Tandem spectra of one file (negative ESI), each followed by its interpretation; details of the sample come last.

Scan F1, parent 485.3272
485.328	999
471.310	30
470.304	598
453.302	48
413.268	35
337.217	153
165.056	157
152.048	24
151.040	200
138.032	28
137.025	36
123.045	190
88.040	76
C30H45O5-; most likely C30H46O5 as [M-H]-. No structure assigned. (p = 0.95). Energy setting: 27.5.

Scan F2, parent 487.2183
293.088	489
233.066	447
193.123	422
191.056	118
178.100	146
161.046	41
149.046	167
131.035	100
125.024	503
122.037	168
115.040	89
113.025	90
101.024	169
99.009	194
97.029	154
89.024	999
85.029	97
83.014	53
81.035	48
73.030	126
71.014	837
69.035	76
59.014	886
The ion is C23H35O11-. (p = 1.00). Energy setting: 27.5.

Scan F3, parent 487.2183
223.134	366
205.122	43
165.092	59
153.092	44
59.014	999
The ion is C23H35O11-. (p = 0.98). Energy setting: 27.5.

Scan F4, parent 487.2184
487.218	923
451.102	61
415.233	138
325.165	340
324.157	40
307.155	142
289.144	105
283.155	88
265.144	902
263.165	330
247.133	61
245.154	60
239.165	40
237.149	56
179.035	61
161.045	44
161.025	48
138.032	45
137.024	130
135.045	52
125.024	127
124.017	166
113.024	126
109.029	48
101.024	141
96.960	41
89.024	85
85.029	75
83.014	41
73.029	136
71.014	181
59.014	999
C23H35O11-; most likely C23H36O11 as [M-H]-. No structure assigned. (p = 0.99). Energy setting: 27.5.

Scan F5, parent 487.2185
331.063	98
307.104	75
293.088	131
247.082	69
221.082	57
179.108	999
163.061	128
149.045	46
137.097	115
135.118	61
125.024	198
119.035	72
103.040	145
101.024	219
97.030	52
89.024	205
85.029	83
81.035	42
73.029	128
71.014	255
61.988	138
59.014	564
The ion is C23H35O11-. (p = 1.00). Energy setting: 27.5.

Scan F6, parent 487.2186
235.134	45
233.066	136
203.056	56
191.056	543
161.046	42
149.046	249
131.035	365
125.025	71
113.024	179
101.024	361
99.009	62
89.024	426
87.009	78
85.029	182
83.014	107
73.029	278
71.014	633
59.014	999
C23H35O11-; most likely C23H36O11 as [M-H]-. No structure assigned. (p = 0.76). Energy setting: 27.5.

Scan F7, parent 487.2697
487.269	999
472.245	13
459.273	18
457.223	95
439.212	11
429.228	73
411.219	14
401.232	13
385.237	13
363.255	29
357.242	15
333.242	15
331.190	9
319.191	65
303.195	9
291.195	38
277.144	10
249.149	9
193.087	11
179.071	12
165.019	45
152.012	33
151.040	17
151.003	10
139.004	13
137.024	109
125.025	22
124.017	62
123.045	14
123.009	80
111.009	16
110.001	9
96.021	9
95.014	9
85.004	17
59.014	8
C28H39O7-; most likely C28H40O7 as [M-H]-. No structure assigned. (p = 0.98). Energy setting: 27.5.

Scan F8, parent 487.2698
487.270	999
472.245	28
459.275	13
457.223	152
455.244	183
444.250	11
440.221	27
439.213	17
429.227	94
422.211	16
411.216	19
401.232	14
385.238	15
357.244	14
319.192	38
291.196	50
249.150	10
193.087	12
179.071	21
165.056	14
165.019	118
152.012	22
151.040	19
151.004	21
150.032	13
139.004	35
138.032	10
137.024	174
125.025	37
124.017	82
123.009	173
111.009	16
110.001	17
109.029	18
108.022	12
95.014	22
C28H39O7-; most likely C28H40O7 as [M-H]-. No structure assigned. (p = 0.99). Energy setting: 27.5.

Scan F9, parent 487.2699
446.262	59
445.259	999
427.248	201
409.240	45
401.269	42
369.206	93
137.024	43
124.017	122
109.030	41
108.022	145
The ion is C28H39O7-. (p = 0.99). Energy setting: 27.5.

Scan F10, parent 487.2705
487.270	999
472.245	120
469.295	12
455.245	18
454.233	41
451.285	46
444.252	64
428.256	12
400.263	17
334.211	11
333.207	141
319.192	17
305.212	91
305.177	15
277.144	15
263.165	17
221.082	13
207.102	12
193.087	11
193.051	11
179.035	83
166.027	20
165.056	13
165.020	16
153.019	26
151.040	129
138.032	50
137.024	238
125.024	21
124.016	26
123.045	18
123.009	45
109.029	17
C28H39O7-; most likely C28H40O7 as [M-H]-. No structure assigned. (p = 0.99). Energy setting: 27.5.
Possible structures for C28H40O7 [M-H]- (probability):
  COC1=CC(=O)C(O)=C(CCCCCCCCCCCCCCc2cc(O)c(C)c(O)c2O)C1=O (in silico): 0.19
  none of these: 0.81

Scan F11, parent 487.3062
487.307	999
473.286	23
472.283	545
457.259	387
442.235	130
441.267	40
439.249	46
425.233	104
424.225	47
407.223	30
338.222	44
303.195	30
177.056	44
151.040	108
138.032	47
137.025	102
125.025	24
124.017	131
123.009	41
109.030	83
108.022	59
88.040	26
C29H43O6-; most likely C29H44O6 as [M-H]-. No structure assigned. (p = 0.98). Energy setting: 27.5.

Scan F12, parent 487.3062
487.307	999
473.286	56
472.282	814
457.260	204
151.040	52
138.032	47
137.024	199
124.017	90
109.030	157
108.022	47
C29H43O6-; most likely C29H44O6 as [M-H]-. No structure assigned. (p = 0.99). Energy setting: 27.5.

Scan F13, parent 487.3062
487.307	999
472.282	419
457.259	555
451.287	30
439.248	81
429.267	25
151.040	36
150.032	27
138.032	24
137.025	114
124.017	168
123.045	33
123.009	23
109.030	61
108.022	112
C29H43O6-; most likely C29H44O6 as [M-H]-. No structure assigned. (p = 0.99). Energy setting: 27.5.

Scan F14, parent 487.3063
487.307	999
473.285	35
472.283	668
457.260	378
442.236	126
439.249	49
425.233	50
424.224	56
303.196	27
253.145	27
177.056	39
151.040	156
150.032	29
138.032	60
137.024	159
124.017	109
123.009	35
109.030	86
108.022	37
C29H43O6-; most likely C29H44O6 as [M-H]-. No structure assigned. (p = 0.98). Energy setting: 27.5.

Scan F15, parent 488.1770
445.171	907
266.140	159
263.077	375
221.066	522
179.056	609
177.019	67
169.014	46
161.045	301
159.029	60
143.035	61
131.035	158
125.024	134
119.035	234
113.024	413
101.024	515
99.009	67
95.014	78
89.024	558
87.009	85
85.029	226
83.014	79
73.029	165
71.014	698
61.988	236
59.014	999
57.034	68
Best ion formula, uncertain: C21H30NO12-. (p = 0.86). Energy setting: 27.5.

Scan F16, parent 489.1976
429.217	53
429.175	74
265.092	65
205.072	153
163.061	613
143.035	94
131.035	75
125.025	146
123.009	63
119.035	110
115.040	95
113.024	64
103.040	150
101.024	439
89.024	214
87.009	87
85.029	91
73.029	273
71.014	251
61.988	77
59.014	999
The ion is C22H33O12-. Likely class: Organooxygen compounds. (p = 1.00). Energy setting: 27.5.

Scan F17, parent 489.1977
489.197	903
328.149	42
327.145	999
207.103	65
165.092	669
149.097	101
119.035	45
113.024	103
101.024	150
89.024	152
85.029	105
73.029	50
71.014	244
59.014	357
The ion is C22H33O12-. (p = 1.00). Energy setting: 27.5.

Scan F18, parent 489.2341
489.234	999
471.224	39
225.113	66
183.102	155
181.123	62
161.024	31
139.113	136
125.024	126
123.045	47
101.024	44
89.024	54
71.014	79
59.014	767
The ion is C23H37O11-. (p = 0.92). Energy setting: 27.5.

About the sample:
Organism listed for the study: Ardisia japonica
Mass spectrometer: Q Exactive
Study: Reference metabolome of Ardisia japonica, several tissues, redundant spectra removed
